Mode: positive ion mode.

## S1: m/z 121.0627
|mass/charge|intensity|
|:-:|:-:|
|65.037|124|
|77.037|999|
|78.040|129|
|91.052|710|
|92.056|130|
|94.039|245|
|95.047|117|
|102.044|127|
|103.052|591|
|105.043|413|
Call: Composition C8H9O+; not identified further. Estimated probability 1.00. Retention time: 19 s.
Assigned peaks: 65.037: C5H5+ (loss of C3H4O); 77.037: C6H5+ (loss of C2H4O); 91.052: C7H7+ (loss of CH2O); 95.047: C6H7O+ (loss of C2H2); 103.052: C8H7+ (loss of H2O)

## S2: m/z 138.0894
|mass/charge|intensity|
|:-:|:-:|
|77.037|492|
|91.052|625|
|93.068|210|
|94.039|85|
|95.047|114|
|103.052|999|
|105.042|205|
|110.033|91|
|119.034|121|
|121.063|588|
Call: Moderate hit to Tyramine, NCCc1ccc(O)cc1; C8H11NO as [M+H]+. The formula is firmer than the structure. Class: Benzene and substituted derivatives. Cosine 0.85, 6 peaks. Retention time: 21 s.
Assigned peaks: 77.037: C6H5+ (loss of C2H7NO); 91.052: C7H7+ (loss of CH5NO); 93.068: C7H9+ (loss of CH3NO); 95.047: C6H7O+ (loss of C2H5N); 103.052: C8H7+ (loss of H2O + NH3); 121.063: C8H9O+ (loss of NH3)

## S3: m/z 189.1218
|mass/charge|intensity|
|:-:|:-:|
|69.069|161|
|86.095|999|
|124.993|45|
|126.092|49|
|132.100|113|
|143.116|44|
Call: C8H17N2O3+; most likely C8H16N2O3 as [M+H]+. No structure assigned. Likely class: Carboxylic acids and derivatives. Estimated probability 0.95. Retention time: 32 s.
Assigned peaks: 69.069: C5H9+; 86.095: C5H12N+; 132.100: C6H14NO2+ (loss of C2H3NO); 143.116: C7H15N2O+ (loss of CH2O2)
Chance of each structure for C8H16N2O3 [M+H]+: Gly-Ile, CCC(C)C(NC(=O)CN)C(=O)O: 0.15; Gly-Leu, CC(C)CC(NC(=O)CN)C(=O)O: 0.12; other: 0.73

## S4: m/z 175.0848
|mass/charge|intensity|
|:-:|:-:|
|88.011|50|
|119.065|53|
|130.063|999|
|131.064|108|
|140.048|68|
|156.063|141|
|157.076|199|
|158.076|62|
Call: C10H11N2O+; most likely C10H10N2O as [M+H]+. No structure assigned. Estimated probability 0.98. Retention time: 47 s.
Assigned peaks: 130.063: C9H8N+ (loss of CH3NO); 140.048: C10H6N+ (loss of H2O + NH3); 157.076: C10H9N2+ (loss of H2O)
Chance of each structure for C10H10N2O [M+H]+: 2-amino-1-(1H-indol-3-yl)ethanone, NCC(=O)c1c[nH]c2ccccc12: 0.17; other: 0.83

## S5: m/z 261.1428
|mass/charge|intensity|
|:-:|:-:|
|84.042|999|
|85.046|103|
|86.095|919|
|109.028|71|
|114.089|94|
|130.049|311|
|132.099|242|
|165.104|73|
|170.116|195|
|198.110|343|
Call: Formula C11H20N2O5, ion [M+H]+. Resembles gamma-Glutamylleucine (CC(C)CC(NC(=O)CCC(N)C(=O)O)C(=O)O) but not peak for peak; possibly an isomer. Belongs to Organic acids and derivatives > Carboxylic acids and derivatives. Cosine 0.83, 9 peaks. Retention time: 50 s.
Assigned peaks: 84.042: C4H6NO+; 86.095: C5H12N+; 130.049: C5H8NO3+; 170.116: C9H16NO2+ (loss of C2H5NO3); 198.110: C10H16NO3+ (loss of CH5NO2)

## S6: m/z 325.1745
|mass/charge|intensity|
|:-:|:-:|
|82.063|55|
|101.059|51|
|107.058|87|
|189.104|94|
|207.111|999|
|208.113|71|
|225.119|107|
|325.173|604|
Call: No annotation. Retention time: 102 s.

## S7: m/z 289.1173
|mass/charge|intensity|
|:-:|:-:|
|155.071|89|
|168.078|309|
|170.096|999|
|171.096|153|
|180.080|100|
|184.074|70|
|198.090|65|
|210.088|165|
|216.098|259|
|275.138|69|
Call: C15H17N2O4+; most likely C15H16N2O4 as [M+H]+. No structure assigned. Estimated probability 0.97. Retention time: 137 s.
Assigned peaks: 168.078: C12H10N+; 170.096: C12H12N+; 180.080: C13H10N+; 184.074: C12H10NO+; 198.090: C13H12NO+ (loss of C2H5NO3); 210.088: C14H12NO+ (loss of CH5NO3); 216.098: C13H14NO2+ (loss of C2H3NO2)
Chance of each structure for C15H16N2O4 [M+H]+: O=C(O)CCC1NC(C(=O)O)Cc2c1[nH]c1ccccc21: 0.49; O=C(O)CCC1(C(=O)O)NCCc2c1[nH]c1ccccc21: 0.09; other: 0.42

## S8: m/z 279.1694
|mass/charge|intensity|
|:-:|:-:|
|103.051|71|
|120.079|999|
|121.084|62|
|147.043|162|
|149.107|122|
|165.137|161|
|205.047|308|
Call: C15H23N2O3+; most likely C15H22N2O3 as [M+H]+. No structure assigned. Likely class: Carboxylic acids and derivatives. Estimated probability 0.95. Retention time: 214 s.
Assigned peaks: 120.079: C8H10N+; 147.043: C9H7O2+; 149.107: C9H13N2+; 165.137: C10H17N2+
Chance of each structure for C15H22N2O3 [M+H]+: H-Phe-Leu-OH, CC(C)CC(NC(=O)C(N)Cc1ccccc1)C(=O)O: 0.12; other: 0.88

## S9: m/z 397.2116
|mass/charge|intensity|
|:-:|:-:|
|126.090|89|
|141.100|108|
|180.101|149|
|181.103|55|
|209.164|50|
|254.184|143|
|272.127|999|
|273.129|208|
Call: Composition C23H29N2O4+; not identified further. Estimated probability 0.97. Retention time: 215 s.
Assigned peaks: 126.090: C7H12NO+; 141.100: C7H13N2O+; 180.101: C10H14NO2+; 209.164: C12H21N2O+; 272.127: C16H18NO3+

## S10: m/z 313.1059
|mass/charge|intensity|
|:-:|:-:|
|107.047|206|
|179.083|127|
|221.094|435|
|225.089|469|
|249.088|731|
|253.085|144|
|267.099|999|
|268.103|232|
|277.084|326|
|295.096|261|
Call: C18H17O5+; most likely C18H16O5 as [M+H]+. No structure assigned. Estimated probability 0.90. Retention time: 217 s.
Assigned peaks: 107.047: C7H7O+; 179.083: C14H11+; 221.094: C16H13O+ (loss of C2H4O4); 225.089: C15H13O2+ (loss of C3H4O3); 249.088: C17H13O2+ (loss of CH2O2 + H2O); 253.085: C16H13O3+ (loss of C2H4O2); 267.099: C17H15O3+ (loss of CH2O2); 277.084: C18H13O3+ (loss of 2 H2O); 295.096: C18H15O4+ (loss of H2O)

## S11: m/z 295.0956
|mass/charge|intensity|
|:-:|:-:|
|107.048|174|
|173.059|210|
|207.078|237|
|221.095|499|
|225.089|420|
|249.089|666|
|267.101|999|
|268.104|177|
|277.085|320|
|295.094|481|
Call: Composition C18H15O4+; not identified further. Estimated probability 1.00. Retention time: 217 s.
Assigned peaks: 107.048: C7H7O+; 173.059: C11H9O2+; 207.078: C15H11O+ (loss of C3H4O3); 221.095: C16H13O+ (loss of C2H2O3); 225.089: C15H13O2+ (loss of C3H2O2); 249.089: C17H13O2+ (loss of CH2O2); 267.101: C17H15O3+ (loss of CO); 277.085: C18H13O3+ (loss of H2O); 295.094: C18H15O4+ (precursor)

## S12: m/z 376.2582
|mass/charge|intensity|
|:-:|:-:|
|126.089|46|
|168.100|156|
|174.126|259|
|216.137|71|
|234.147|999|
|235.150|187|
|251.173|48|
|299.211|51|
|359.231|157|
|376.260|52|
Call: C21H34N3O3+; most likely C21H33N3O3 as [M+H]+. No structure assigned. Estimated probability 0.93. Retention time: 225 s.
Assigned peaks: 126.089: C7H12NO+; 168.100: C9H14NO2+; 174.126: C12H16N+; 216.137: C14H18NO+; 234.147: C14H20NO2+; 251.173: C14H23N2O2+; 299.211: C19H27N2O+ (loss of C2H7NO2); 359.231: C21H31N2O3+ (loss of NH3); 376.260: C21H34N3O3+ (precursor)

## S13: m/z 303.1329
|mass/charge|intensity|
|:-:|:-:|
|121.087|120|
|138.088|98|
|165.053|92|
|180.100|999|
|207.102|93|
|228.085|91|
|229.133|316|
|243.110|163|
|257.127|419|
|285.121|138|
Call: C16H19N2O4+; most likely C16H18N2O4 as [M+H]+. No structure assigned. Estimated probability 0.93. Retention time: 230 s.
Assigned peaks: 165.053: C9H9O3+; 180.100: C10H14NO2+; 229.133: C14H17N2O+ (loss of C2H2O3); 243.110: C14H15N2O2+ (loss of C2H4O2); 257.127: C15H17N2O2+ (loss of CH2O2); 285.121: C16H17N2O3+ (loss of H2O)

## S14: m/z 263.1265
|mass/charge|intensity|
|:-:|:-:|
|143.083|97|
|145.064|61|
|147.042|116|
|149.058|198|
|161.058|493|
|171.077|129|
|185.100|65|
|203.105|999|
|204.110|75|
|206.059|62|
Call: Composition C15H19O4+; not identified further. Estimated probability 1.00. Retention time: 232 s.
Assigned peaks: 143.083: C11H11+; 145.064: C10H9O+; 147.042: C9H7O2+; 149.058: C9H9O2+; 161.058: C10H9O2+; 171.077: C12H11O+ (loss of C3H8O3); 203.105: C13H15O2+ (loss of C2H4O2)

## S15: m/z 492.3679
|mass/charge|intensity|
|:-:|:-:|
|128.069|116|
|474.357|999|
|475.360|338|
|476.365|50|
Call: C29H50NO5+; most likely C29H49NO5 as [M+H]+. No structure assigned. Likely class: Steroids and steroid derivatives. Estimated probability 0.91. Retention time: 237 s.
Assigned peaks: 128.069: C6H10NO2+; 474.357: C29H48NO4+ (loss of H2O)

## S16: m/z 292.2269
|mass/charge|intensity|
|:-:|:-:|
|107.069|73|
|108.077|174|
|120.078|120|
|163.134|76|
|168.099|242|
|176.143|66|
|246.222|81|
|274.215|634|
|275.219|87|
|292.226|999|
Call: C18H30NO2+; most likely C18H29NO2 as [M+H]+. No structure assigned. Estimated probability 0.96. Retention time: 251 s.
Assigned peaks: 168.099: C9H14NO2+; 176.143: C12H18N+; 246.222: C17H28N+ (loss of CH2O2); 274.215: C18H28NO+ (loss of H2O); 292.226: C18H30NO2+ (precursor)

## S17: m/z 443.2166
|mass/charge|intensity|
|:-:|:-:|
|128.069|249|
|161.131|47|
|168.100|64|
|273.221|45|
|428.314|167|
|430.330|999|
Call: Unassigned. Retention time: 253 s.

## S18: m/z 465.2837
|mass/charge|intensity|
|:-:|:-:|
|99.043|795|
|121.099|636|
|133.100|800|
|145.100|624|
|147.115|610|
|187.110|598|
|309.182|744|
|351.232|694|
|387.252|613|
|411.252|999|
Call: Composition C26H41O7+; not identified further. Estimated probability 0.97. Retention time: 257 s.
Assigned peaks: 99.043: C5H7O2+; 121.099: C9H13+; 133.100: C10H13+; 145.100: C11H13+; 147.115: C11H15+; 187.110: C13H15O+; 387.252: C24H35O4+ (loss of C2H6O3); 411.252: C26H35O4+ (loss of 3 H2O)

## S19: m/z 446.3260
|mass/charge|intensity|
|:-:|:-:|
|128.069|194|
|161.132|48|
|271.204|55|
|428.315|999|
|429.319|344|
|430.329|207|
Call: Composition C27H44NO4+; not identified further. Likely class: Steroids and steroid derivatives. Estimated probability 1.00. Retention time: 259 s.
Assigned peaks: 128.069: C6H10NO2+; 161.132: C12H17+; 271.204: C19H27O+; 428.315: C27H42NO3+ (loss of H2O)

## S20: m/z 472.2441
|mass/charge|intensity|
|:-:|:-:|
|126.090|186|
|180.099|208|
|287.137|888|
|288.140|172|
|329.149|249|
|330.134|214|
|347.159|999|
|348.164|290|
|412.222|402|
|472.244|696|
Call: C25H34N3O6+; most likely C25H33N3O6 as [M+H]+. No structure assigned. Likely class: Tetrapyrroles and derivatives. Estimated probability 0.91. Retention time: 260 s.
Assigned peaks: 126.090: C7H12NO+; 180.099: C10H14NO2+; 287.137: C16H19N2O3+; 412.222: C23H30N3O4+ (loss of C2H4O2); 472.244: C25H34N3O6+ (precursor)

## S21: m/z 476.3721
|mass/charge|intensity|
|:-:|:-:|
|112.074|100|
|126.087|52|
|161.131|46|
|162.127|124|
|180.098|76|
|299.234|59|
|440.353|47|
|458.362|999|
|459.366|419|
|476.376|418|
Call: Composition C29H50NO4+; not identified further. Estimated probability 0.98. Retention time: 263 s.
Assigned peaks: 112.074: C6H10NO+; 161.131: C12H17+; 162.127: C11H16N+; 299.234: C21H31O+; 458.362: C29H48NO3+ (loss of H2O)

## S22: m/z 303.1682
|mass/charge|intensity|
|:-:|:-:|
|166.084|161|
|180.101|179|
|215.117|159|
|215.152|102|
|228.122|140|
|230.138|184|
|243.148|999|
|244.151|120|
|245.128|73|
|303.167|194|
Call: Composition C17H23N2O3+; not identified further. Likely class: Tetrapyrroles and derivatives. Estimated probability 0.99. Retention time: 286 s.
Assigned peaks: 166.084: C9H12NO2+; 180.101: C10H14NO2+; 215.117: C13H15N2O+ (loss of C4H8O2); 215.152: C14H19N2+ (loss of C3H4O3); 243.148: C15H19N2O+ (loss of C2H4O2); 245.128: C14H17N2O2+ (loss of C3H6O); 303.167: C17H23N2O3+ (precursor)

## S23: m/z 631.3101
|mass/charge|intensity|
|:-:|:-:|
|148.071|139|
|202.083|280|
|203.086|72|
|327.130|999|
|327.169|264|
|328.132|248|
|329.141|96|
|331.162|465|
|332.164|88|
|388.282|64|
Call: C33H44N4NaO7+; most likely C33H44N4O7 as [M+Na]+. No structure assigned. Likely class: Tetrapyrroles and derivatives. Another ion of the same compound would help confirm this. Estimated probability 0.91. Retention time: 290 s.

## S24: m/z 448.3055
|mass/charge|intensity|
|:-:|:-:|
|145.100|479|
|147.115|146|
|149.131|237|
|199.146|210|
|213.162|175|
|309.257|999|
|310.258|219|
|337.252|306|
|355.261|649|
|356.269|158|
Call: C26H42NO5+; most likely C26H41NO5 as [M+H]+. No structure assigned. Likely class: Steroids and steroid derivatives. Estimated probability 0.93. Retention time: 302 s.
Assigned peaks: 145.100: C11H13+; 147.115: C11H15+; 149.131: C11H17+; 199.146: C15H19+; 213.162: C16H21+; 309.257: C23H33+; 337.252: C24H33O+; 355.261: C24H35O2+ (loss of C2H7NO3)
Chance of each structure for C26H41NO5 [M+H]+: CC(CCC(=O)NCC(=O)O)C1CCC2C3CCC4CC(O)CCC4(C)C3CC(=O)C12C (in silico): 0.12; other: 0.88

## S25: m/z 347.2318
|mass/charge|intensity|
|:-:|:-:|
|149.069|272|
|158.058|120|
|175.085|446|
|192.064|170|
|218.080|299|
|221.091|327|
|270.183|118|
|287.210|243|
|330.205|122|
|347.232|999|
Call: C20H31N2O3+; most likely C20H30N2O3 as [M+H]+. No structure assigned. Estimated probability 0.89. Retention time: 312 s.
Assigned peaks: 149.069: C8H9N2O+; 158.058: C10H8NO+; 175.085: C10H11N2O+; 192.064: C10H10NO3+; 218.080: C12H12NO3+; 221.091: C11H13N2O3+; 270.183: C18H24NO+ (loss of C2H7NO2); 287.210: C18H27N2O+ (loss of C2H4O2); 330.205: C20H28NO3+ (loss of NH3); 347.232: C20H31N2O3+ (precursor)

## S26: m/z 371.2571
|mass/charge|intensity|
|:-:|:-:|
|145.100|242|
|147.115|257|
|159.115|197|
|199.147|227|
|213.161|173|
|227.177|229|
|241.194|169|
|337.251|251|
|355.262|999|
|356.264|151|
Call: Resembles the [M+H-2H2O]+ spectrum of 3a,4b,7a-trihydroxy-5b-cholanoic acid (CC(CCC(=O)O)C1CCC2C3C(O)CC4C(O)C(O)CCC4(C)C3CCC12C, m/z 373.2737); the precursor differs by -H2. Ion formula C24H35O3+. Treat the relationship as a lead only. Retention time: 342 s.
Assigned peaks: 145.100: C11H13+; 147.115: C11H15+; 159.115: C12H15+; 199.147: C15H19+; 213.161: C16H21+; 227.177: C17H23+; 241.194: C18H25+

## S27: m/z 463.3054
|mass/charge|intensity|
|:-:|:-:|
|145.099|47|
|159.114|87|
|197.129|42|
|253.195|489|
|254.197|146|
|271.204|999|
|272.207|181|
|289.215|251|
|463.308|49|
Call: C27H43O6+; most likely C27H42O6 as [M+H]+. No structure assigned. Estimated probability 0.94. Retention time: 351 s.
Assigned peaks: 145.099: C11H13+; 159.114: C12H15+; 197.129: C15H17+; 253.195: C19H25+; 271.204: C19H27O+; 289.215: C19H29O2+

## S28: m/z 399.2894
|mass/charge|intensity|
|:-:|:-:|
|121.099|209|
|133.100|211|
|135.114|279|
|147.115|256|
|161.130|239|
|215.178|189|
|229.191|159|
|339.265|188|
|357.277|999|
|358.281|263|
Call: Composition C26H39O3+; not identified further. Likely class: Steroids and steroid derivatives. Estimated probability 0.95. Retention time: 353 s.
Assigned peaks: 121.099: C9H13+; 133.100: C10H13+; 135.114: C10H15+; 147.115: C11H15+; 161.130: C12H17+; 215.178: C16H23+; 229.191: C17H25+; 339.265: C24H35O+ (loss of C2H4O2); 357.277: C24H37O2+ (loss of C2H2O)

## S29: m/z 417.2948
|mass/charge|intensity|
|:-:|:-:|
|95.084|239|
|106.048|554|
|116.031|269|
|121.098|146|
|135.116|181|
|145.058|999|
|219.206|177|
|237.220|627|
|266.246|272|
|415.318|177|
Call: C21H41N2O6+; most likely C21H40N2O6 as [M+H]+. No structure assigned. Likely class: Carboxylic acids and derivatives. Estimated probability 0.94. Retention time: 372 s.
Assigned peaks: 95.084: C7H11+; 106.048: C3H8NO3+; 135.116: C10H15+; 145.058: C5H9N2O3+; 237.220: C16H29O+; 266.246: C17H32NO+
Chance of each structure for C21H40N2O6 [M+H]+: CCCCCCCCCCCCCC(O)CC(=O)NCC(=O)NC(CO)C(=O)O (in silico): 0.13; CC(C)CCCCCCCCCCC(O)CC(=O)NCC(=O)NC(CO)C(=O)O (in silico): 0.07; other: 0.80

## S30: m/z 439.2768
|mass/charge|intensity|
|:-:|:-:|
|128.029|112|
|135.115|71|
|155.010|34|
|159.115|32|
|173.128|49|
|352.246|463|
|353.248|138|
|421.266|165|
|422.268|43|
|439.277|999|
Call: C21H40N2NaO6+; most likely C21H40N2O6 as [M+Na]+. No structure assigned. Likely class: Carboxylic acids and derivatives. Estimated probability 0.94. Retention time: 372 s.
Assigned peaks: 128.029: C3H7NNaO3+; 135.115: C10H15+; 159.115: C12H15+; 421.266: C21H38N2NaO5+ (loss of H2O); 439.277: C21H40N2NaO6+ (precursor)
Chance of each structure for C21H40N2O6 [M+Na]+: CCCCCCCCCCCCCC(O)CC(=O)NCC(=O)NC(CO)C(=O)O (in silico): 0.11; CC(C)CCCCCCCCCCC(O)CC(=O)NCC(=O)NC(CO)C(=O)O (in silico): 0.09; other: 0.80

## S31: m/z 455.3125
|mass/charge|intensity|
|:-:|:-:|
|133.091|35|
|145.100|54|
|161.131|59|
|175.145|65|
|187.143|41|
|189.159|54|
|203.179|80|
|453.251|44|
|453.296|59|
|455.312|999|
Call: Composition C27H44NaO4+; not identified further. Another ion of the same compound would help confirm this. Estimated probability 0.94. Retention time: 393 s.
Assigned peaks: 145.100: C11H13+; 161.131: C12H17+; 203.179: C15H23+; 455.312: C27H44NaO4+ (precursor)

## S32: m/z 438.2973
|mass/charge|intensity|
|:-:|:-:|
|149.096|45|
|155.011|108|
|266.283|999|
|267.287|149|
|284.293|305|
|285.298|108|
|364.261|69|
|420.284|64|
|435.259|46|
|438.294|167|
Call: C21H44NO6P, [M+H]+: LPE O-16:1 or an isomer (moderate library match). (ether lysophosphatidylethanolamine). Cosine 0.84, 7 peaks. Retention time: 393 s.
Assigned peaks: 266.283: C18H36N+; 284.293: C18H38NO+; 364.261: C18H39NO4P+ (loss of C3H6O2); 438.294: C21H45NO6P+ (precursor)

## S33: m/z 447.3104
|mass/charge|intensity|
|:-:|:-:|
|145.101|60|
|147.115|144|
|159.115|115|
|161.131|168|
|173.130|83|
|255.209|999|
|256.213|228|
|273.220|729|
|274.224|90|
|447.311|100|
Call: C27H43O5+; most likely C27H42O5 as [M+H]+. No structure assigned. Likely class: Steroids and steroid derivatives. Estimated probability 0.97. Retention time: 401 s.
Assigned peaks: 145.101: C11H13+; 147.115: C11H15+; 159.115: C12H15+; 161.131: C12H17+; 173.130: C13H17+; 255.209: C19H27+; 273.220: C19H29O+; 447.311: C27H43O5+ (precursor)
Chance of each structure for C27H42O5 [M+H]+: CC1COC2(OC3CC4C5CCC6CC(O)CCC6(C)C5CCC4(C)C3C2C)C(O)C1=O: 0.30; CC1C2C(CC3C4CCC5CC(O)CCC5(C)C4CCC32C)OC12CCC(C(=O)O)CO2 (in silico): 0.04; other: 0.66

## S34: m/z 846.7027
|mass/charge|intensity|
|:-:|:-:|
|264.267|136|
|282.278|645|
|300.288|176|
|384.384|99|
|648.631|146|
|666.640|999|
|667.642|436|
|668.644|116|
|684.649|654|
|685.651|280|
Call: C48H96NO10+; most likely C48H95NO10 as [M+H]+. No structure assigned. Likely class: Sphingolipids. Estimated probability 0.99. Retention time: 484 s.
Assigned peaks: 264.267: C18H34N+; 282.278: C18H36NO+; 300.288: C18H38NO2+; 648.631: C46H82N+; 684.649: C42H86NO5+

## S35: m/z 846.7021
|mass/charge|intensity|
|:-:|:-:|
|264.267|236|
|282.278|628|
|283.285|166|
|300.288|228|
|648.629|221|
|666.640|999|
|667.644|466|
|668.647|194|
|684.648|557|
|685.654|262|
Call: C48H96NO10+; most likely C48H95NO10 as [M+H]+. No structure assigned. Likely class: Sphingolipids. Estimated probability 0.99. Retention time: 516 s.
Assigned peaks: 264.267: C18H34N+; 282.278: C18H36NO+; 300.288: C18H38NO2+; 648.629: C42H82NO3+; 684.648: C42H86NO5+

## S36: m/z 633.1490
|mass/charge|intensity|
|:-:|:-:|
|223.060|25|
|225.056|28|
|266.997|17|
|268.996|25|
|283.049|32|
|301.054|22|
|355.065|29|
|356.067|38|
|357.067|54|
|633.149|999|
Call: Not annotated. Retention time: 527 s.

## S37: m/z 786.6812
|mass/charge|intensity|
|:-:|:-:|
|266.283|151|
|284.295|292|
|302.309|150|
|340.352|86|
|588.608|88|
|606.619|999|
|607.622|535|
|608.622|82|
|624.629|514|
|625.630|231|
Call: C46H92NO8+; most likely C46H91NO8 as [M+H]+. No structure assigned. Likely class: Sphingolipids. Estimated probability 0.98. Retention time: 539 s.
Assigned peaks: 266.283: C18H36N+; 340.352: C22H46NO+; 588.608: C40H78NO+; 624.629: C40H82NO3+

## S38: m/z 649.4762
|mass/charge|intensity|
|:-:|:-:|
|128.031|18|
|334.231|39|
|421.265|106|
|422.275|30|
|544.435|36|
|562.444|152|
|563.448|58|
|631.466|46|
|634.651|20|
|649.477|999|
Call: C35H66N2NaO7+; most likely C35H66N2O7 as [M+Na]+. No structure assigned. Likely class: Carboxylic acids and derivatives. Estimated probability 0.96. Retention time: 579 s.
Assigned peaks: 128.031: C3H7NNaO3+; 421.265: C21H38N2NaO5+; 544.435: C34H58NO4+; 649.477: C35H66N2NaO7+ (precursor)
Chance of each structure for C35H66N2O7 [M+Na]+: CC(C)CCCCCCCCCCC(=O)OC(CCCCCCCCCCC(C)C)CC(=O)NCC(=O)NC(CO)C(=O)O (in silico): 0.10; NAGlySer 14:0/16:0, CCCCCCCCCCCCCC(=O)OC(CCCCCCCC)CCCCCCC(=O)NCC(=O)NC(CO)C(=O)O: 0.07; CCCCCCCCCCCCCC(=O)OC(CCCCCCCCCCCCC)CC(=O)NCC(=O)NC(CO)C(=O)O (in silico): 0.05; other: 0.78

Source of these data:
Species: Homo sapiens
Mass spectrometer: maXis
Preparation in this study: Feces extracted in 50% MeOH with sulfamethazine, diluted 10x, C18 reversed-phase UHPLC on a Bruker maXis Impact QTOF.
Extract: 50% methanol
Treatment: no buffer
Method: C18 RP-UHPLC, Bruker maXis Impact
Clinical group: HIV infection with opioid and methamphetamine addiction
Material: feces
Title: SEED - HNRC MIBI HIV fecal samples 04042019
